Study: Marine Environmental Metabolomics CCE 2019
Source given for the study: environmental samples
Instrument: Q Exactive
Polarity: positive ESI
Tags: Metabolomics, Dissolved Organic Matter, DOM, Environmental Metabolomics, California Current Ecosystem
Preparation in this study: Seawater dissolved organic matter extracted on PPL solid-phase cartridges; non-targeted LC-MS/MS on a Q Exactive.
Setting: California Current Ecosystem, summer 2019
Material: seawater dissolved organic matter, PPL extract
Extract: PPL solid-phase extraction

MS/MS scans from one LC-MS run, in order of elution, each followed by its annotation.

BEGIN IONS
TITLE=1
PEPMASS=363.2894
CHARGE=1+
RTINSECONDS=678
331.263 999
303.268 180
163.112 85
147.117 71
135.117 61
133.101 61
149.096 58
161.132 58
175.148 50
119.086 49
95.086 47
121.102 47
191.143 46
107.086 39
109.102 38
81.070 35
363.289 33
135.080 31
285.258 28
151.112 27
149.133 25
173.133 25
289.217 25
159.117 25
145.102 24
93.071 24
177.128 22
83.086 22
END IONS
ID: Ion formula C23H39O3+; adduct and structure open. Estimated probability 1.00.

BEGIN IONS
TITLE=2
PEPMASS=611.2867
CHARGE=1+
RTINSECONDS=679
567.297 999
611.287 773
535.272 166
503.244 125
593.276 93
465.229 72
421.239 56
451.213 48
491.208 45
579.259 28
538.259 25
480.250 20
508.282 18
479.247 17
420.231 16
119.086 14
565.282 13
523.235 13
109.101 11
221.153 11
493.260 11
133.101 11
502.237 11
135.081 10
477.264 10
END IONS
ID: Ion C35H39N4O6+, likely [M+H]+ of C35H38N4O6; structure open. Likely class: Tetrapyrroles and derivatives. Estimated probability 0.98.
Chance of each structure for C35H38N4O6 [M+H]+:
  CCC1c2cc3[nH]c4c(c3C)C(=O)C(C(=O)O)c4c3nc(cc4[nH]c(cc(n2)C1C)c(C(C)=O)c4C)C(C)C3CCC(=O)OC 19%
  CCC1c2cc3[nH]c4c(c3C)C(=O)C(C(=O)OC)c4c3nc(cc4[nH]c(cc(n2)C1C)c(C(C)=O)c4C)C(C)C3CCC(=O)O 4%
  none of these 77%

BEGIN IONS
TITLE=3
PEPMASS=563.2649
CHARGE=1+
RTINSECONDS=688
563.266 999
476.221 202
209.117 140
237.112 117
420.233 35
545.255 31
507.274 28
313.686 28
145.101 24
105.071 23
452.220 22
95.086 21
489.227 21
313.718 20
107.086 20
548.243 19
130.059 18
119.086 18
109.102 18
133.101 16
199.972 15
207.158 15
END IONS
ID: Ion formula C34H35N4O4+; adduct and structure open. This ion alone may not settle the call. Estimated probability 0.91.

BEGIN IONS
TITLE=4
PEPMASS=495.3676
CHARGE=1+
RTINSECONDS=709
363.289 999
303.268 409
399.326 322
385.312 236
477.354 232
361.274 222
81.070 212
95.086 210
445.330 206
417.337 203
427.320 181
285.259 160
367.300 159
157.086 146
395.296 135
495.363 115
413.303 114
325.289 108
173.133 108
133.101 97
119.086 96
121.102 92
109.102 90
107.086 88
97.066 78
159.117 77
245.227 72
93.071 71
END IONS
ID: Main product ions: 399.326 C27H43O2+, 385.312 C26H41O2+, 363.289 C23H39O3+. Ion C29H51O6+, likely [M+H]+ of C29H50O6; structure open. Estimated probability 0.93.
